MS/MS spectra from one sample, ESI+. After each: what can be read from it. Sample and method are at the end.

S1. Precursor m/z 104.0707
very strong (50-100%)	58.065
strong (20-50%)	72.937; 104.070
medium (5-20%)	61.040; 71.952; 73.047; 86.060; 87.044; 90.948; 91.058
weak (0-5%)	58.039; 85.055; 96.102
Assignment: Ion C4H10NO2+, likely [M+H]+ of C4H9NO2; structure open. Retention 5.1 min.
Assigned peaks: 104.070 C4H10NO2+ (precursor); 87.044 C4H7O2+ (loss of NH3); 86.060 C4H8NO+ (loss of H2O); 58.065 C3H8N+ (loss of CH2O2)
Candidates for C4H9NO2 [M+H]+, with the chance of each: 0.34 2-aminobutyric acid, CCC(N)C(=O)O; 0.06 Dimethylglycine, CN(C)CC(=O)O; 0.04 2-hydroxy-N,N-dimethylacetamide, CN(C)C(=O)CO; 0.56 none of these

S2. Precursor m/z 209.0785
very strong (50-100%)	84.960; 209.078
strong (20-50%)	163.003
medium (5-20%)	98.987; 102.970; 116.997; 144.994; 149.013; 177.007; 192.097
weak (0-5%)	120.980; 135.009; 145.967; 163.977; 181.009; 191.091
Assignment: No annotation. Retention 5.0 min.

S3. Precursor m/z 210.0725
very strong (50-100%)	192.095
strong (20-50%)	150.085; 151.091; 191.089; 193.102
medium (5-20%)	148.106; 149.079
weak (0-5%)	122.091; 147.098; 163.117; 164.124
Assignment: No annotation. Retention 4.4 min.

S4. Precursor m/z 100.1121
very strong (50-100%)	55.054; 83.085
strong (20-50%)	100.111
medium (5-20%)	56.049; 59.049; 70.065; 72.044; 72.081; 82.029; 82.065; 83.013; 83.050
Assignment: Composition C6H14N+; not identified further. Likely class: Organonitrogen compounds. Retention 5.1 min.
Assigned peaks: 100.111 C6H14N+ (precursor); 83.085 C6H11+ (loss of NH3); 72.081 C4H10N+ (loss of C2H4); 70.065 C4H8N+ (loss of C2H6); 56.049 C3H6N+ (loss of C3H8); 55.054 C4H7+ (loss of C2H7N)

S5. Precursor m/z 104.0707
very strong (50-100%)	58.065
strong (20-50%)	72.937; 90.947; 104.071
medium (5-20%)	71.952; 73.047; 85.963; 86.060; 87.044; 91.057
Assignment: Ion C4H10NO2+, likely [M+H]+ of C4H9NO2; structure open. Likely class: Carboxylic acids and derivatives. Retention 4.8 min.
Assigned peaks: 104.071 C4H10NO2+ (precursor); 87.044 C4H7O2+ (loss of NH3); 86.060 C4H8NO+ (loss of H2O); 58.065 C3H8N+ (loss of CH2O2)
Candidates for C4H9NO2 [M+H]+, with the chance of each: 0.34 2-aminobutyric acid, CCC(N)C(=O)O; 0.06 Dimethylglycine, CN(C)CC(=O)O; 0.04 2-hydroxy-N,N-dimethylacetamide, CN(C)C(=O)CO; 0.56 none of these

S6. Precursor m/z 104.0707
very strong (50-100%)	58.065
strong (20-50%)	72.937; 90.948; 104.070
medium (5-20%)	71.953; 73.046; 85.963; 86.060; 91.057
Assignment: Ion C4H10NO2+, likely [M+H]+ of C4H9NO2; structure open. Retention 4.7 min.
Assigned peaks: 104.070 C4H10NO2+ (precursor); 86.060 C4H8NO+ (loss of H2O); 58.065 C3H8N+ (loss of CH2O2)
Candidates for C4H9NO2 [M+H]+, with the chance of each: 0.34 2-aminobutyric acid, CCC(N)C(=O)O; 0.06 Dimethylglycine, CN(C)CC(=O)O; 0.04 2-hydroxy-N,N-dimethylacetamide, CN(C)C(=O)CO; 0.56 none of these

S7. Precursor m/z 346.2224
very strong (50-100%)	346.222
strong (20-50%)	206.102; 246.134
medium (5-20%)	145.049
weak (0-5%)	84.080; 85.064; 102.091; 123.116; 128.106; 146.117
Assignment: Ion C17H32NO6+, likely [M+H]+ of C17H31NO6; structure open. Retention 4.8 min.
Assigned peaks: 346.222 C17H32NO6+ (precursor); 246.134 C11H20NO5+; 206.102 C8H16NO5+; 146.117 C7H16NO2+; 145.049 C6H9O4+; 128.106 C7H14NO+; 123.116 C9H15+; 102.091 C5H12NO+; 85.064 C5H9O+; 84.080 C5H10N+
Candidates for C17H31NO6 [M+H]+, with the chance of each: 0.16 CC1(C)CC(O)CC(C)(C)N1CCOC(=O)CCC(=O)OCCO (in silico); 0.05 COC(=O)CC(OCCN1C(C)(C)CC(O)CC1(C)C)C(=O)OC; 0.79 none of these

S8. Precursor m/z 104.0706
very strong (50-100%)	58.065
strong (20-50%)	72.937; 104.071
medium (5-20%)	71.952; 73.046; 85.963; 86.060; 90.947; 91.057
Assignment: Ion C4H10NO2+, likely [M+H]+ of C4H9NO2; structure open. Likely class: Carboxylic acids and derivatives. Retention 4.6 min.
Assigned peaks: 104.071 C4H10NO2+ (precursor); 86.060 C4H8NO+ (loss of H2O); 58.065 C3H8N+ (loss of CH2O2)
Candidates for C4H9NO2 [M+H]+, with the chance of each: 0.34 2-aminobutyric acid, CCC(N)C(=O)O; 0.06 Dimethylglycine, CN(C)CC(=O)O; 0.04 2-hydroxy-N,N-dimethylacetamide, CN(C)C(=O)CO; 0.56 none of these

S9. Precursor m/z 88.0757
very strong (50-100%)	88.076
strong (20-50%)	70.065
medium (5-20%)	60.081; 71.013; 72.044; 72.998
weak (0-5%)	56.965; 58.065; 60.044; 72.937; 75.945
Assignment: Composition C4H10NO+; not identified further. May be an in-source fragment. Retention 4.6 min.
Assigned peaks: 88.076 C4H10NO+ (precursor); 72.044 C3H6NO+ (loss of CH4); 70.065 C4H8N+ (loss of H2O); 60.081 C3H10N+ (loss of CO); 60.044 C2H6NO+ (loss of C2H4); 58.065 C3H8N+ (loss of CH2O)

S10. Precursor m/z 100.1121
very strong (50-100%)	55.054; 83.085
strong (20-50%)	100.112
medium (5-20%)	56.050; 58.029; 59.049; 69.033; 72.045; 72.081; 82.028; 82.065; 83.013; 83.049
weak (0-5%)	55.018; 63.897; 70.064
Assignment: Composition C6H14N+; not identified further. Retention 4.7 min.
Assigned peaks: 100.112 C6H14N+ (precursor); 83.085 C6H11+ (loss of NH3); 72.081 C4H10N+ (loss of C2H4); 70.064 C4H8N+ (loss of C2H6); 56.050 C3H6N+ (loss of C3H8); 55.054 C4H7+ (loss of C2H7N)

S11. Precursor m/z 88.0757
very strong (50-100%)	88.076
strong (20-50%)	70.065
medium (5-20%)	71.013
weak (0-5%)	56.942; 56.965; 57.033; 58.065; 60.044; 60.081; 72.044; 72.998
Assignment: Ion C4H10NO+, likely [M+H]+ of C4H9NO; structure open. Retention 5.0 min.
Assigned peaks: 88.076 C4H10NO+ (precursor); 72.044 C3H6NO+ (loss of CH4); 70.065 C4H8N+ (loss of H2O); 60.081 C3H10N+ (loss of CO); 60.044 C2H6NO+ (loss of C2H4); 58.065 C3H8N+ (loss of CH2O); 57.033 C3H5O+ (loss of CH5N)
Candidates for C4H9NO [M+H]+, with the chance of each: 0.31 Dimethylacetamide, CC(=O)N(C)C; 0.06 Isobutyramide, CC(C)C(N)=O; 0.63 none of these

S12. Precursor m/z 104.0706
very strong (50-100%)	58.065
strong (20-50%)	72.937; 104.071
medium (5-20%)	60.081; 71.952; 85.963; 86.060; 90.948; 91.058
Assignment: Ion C4H10NO2+, likely [M+H]+ of C4H9NO2; structure open. Retention 4.7 min.
Assigned peaks: 104.071 C4H10NO2+ (precursor); 86.060 C4H8NO+ (loss of H2O); 60.081 C3H10N+ (loss of CO2); 58.065 C3H8N+ (loss of CH2O2)
Candidates for C4H9NO2 [M+H]+, with the chance of each: 0.50 2-aminobutyric acid, CCC(N)C(=O)O; 0.05 Dimethylglycine, CN(C)CC(=O)O; 0.45 none of these

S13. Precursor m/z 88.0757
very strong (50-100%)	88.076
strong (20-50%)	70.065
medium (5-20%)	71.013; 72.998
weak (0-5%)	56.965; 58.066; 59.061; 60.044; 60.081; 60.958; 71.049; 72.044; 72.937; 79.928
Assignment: Ion C4H10NO+, likely [M+H]+ of C4H9NO; structure open. Retention 5.1 min.
Assigned peaks: 88.076 C4H10NO+ (precursor); 72.044 C3H6NO+ (loss of CH4); 71.049 C4H7O+ (loss of NH3); 70.065 C4H8N+ (loss of H2O); 60.081 C3H10N+ (loss of CO); 60.044 C2H6NO+ (loss of C2H4); 58.066 C3H8N+ (loss of CH2O)
Candidates for C4H9NO [M+H]+, with the chance of each: 0.31 Dimethylacetamide, CC(=O)N(C)C; 0.06 Isobutyramide, CC(C)C(N)=O; 0.63 none of these

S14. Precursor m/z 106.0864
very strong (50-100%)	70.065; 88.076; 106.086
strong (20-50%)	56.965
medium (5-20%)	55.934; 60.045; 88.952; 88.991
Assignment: Composition C4H12NO2+; not identified further. Likely class: Organonitrogen compounds. May be an in-source fragment. Retention 4.6 min.
Assigned peaks: 106.086 C4H12NO2+ (precursor); 88.076 C4H10NO+ (loss of H2O); 70.065 C4H8N+ (loss of 2 H2O); 60.045 C2H6NO+ (loss of C2H6O)

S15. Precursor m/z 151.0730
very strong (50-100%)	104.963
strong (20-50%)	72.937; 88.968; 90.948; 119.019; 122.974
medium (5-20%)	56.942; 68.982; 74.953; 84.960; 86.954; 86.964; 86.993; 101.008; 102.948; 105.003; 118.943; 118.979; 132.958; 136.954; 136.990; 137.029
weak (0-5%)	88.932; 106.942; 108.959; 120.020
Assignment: Not annotated. Retention 5.1 min.

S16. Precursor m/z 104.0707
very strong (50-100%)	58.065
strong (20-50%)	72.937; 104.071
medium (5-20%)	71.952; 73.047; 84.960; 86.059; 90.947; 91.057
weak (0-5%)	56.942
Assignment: Ion C4H10NO2+, likely [M+H]+ of C4H9NO2; structure open. Retention 4.9 min.
Assigned peaks: 104.071 C4H10NO2+ (precursor); 86.059 C4H8NO+ (loss of H2O); 58.065 C3H8N+ (loss of CH2O2)
Candidates for C4H9NO2 [M+H]+, with the chance of each: 0.34 2-aminobutyric acid, CCC(N)C(=O)O; 0.06 Dimethylglycine, CN(C)CC(=O)O; 0.04 2-hydroxy-N,N-dimethylacetamide, CN(C)C(=O)CO; 0.56 none of these

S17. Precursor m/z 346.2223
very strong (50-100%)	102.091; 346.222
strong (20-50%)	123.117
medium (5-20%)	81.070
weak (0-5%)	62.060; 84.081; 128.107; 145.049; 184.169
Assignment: Composition C17H32NO6+; not identified further. Retention 4.6 min.
Assigned peaks: 346.222 C17H32NO6+ (precursor); 145.049 C6H9O4+; 128.107 C7H14NO+; 123.117 C9H15+; 102.091 C5H12NO+; 81.070 C6H9+; 62.060 C2H8NO+

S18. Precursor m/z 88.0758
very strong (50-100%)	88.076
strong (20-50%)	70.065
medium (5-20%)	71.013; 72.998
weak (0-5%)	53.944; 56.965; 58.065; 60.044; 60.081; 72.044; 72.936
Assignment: Ion C4H10NO+, likely [M+H]+ of C4H9NO; structure open. Retention 4.7 min.
Assigned peaks: 88.076 C4H10NO+ (precursor); 72.044 C3H6NO+ (loss of CH4); 70.065 C4H8N+ (loss of H2O); 60.081 C3H10N+ (loss of CO); 60.044 C2H6NO+ (loss of C2H4); 58.065 C3H8N+ (loss of CH2O)
Candidates for C4H9NO [M+H]+, with the chance of each: 0.31 Dimethylacetamide, CC(=O)N(C)C; 0.06 Isobutyramide, CC(C)C(N)=O; 0.63 none of these

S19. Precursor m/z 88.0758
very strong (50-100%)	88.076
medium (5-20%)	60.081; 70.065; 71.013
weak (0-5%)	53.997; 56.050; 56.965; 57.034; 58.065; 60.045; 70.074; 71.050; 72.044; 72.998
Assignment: Ion C4H10NO+, likely [M+H]+ of C4H9NO; structure open. Retention 5.2 min.
Assigned peaks: 88.076 C4H10NO+ (precursor); 72.044 C3H6NO+ (loss of CH4); 71.050 C4H7O+ (loss of NH3); 70.065 C4H8N+ (loss of H2O); 60.081 C3H10N+ (loss of CO); 60.045 C2H6NO+ (loss of C2H4); 58.065 C3H8N+ (loss of CH2O); 57.034 C3H5O+ (loss of CH5N); 56.050 C3H6N+ (loss of CH4O)
Candidates for C4H9NO [M+H]+, with the chance of each: 0.31 Dimethylacetamide, CC(=O)N(C)C; 0.06 Isobutyramide, CC(C)C(N)=O; 0.63 none of these

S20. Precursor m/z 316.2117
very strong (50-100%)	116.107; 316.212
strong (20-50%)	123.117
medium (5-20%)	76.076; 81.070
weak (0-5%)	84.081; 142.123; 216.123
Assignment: Ion C16H30NO5+, likely [M+H]+ of C16H29NO5; structure open. Retention 5.0 min.
Assigned peaks: 316.212 C16H30NO5+ (precursor); 142.123 C8H16NO+; 123.117 C9H15+; 116.107 C6H14NO+; 84.081 C5H10N+; 81.070 C6H9+; 76.076 C3H10NO+
Candidates for C16H29NO5 [M+H]+, with the chance of each: 0.07 CCCON1C(C)(C)CC(OC(=O)CCC(=O)O)CC1(C)C; 0.06 COCCN1C(C)(C)CC(OC(=O)CCC(=O)O)CC1(C)C (in silico); 0.87 none of these

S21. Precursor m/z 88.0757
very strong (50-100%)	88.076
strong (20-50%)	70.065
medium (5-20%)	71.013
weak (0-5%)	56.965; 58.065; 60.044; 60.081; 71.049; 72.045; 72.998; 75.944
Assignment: Ion C4H10NO+, likely [M+H]+ of C4H9NO; structure open. Retention 4.7 min.
Assigned peaks: 88.076 C4H10NO+ (precursor); 72.045 C3H6NO+ (loss of CH4); 71.049 C4H7O+ (loss of NH3); 70.065 C4H8N+ (loss of H2O); 60.081 C3H10N+ (loss of CO); 60.044 C2H6NO+ (loss of C2H4); 58.065 C3H8N+ (loss of CH2O)
Candidates for C4H9NO [M+H]+, with the chance of each: 0.31 Dimethylacetamide, CC(=O)N(C)C; 0.06 Isobutyramide, CC(C)C(N)=O; 0.63 none of these

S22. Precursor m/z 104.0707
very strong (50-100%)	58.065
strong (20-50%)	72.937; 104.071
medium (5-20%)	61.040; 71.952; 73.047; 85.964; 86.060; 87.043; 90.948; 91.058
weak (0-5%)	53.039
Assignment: Ion C4H10NO2+, likely [M+H]+ of C4H9NO2; structure open. Likely class: Carboxylic acids and derivatives. Retention 5.2 min.
Assigned peaks: 104.071 C4H10NO2+ (precursor); 87.043 C4H7O2+ (loss of NH3); 86.060 C4H8NO+ (loss of H2O); 58.065 C3H8N+ (loss of CH2O2)
Candidates for C4H9NO2 [M+H]+, with the chance of each: 0.34 2-aminobutyric acid, CCC(N)C(=O)O; 0.06 Dimethylglycine, CN(C)CC(=O)O; 0.04 2-hydroxy-N,N-dimethylacetamide, CN(C)C(=O)CO; 0.56 none of these

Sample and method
Organism: Mus musculus
Instrument: Q Exactive HF
Study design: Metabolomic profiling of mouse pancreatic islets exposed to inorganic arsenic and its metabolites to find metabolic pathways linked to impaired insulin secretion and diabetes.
Sample metadata: material: pancreatic islets
Project: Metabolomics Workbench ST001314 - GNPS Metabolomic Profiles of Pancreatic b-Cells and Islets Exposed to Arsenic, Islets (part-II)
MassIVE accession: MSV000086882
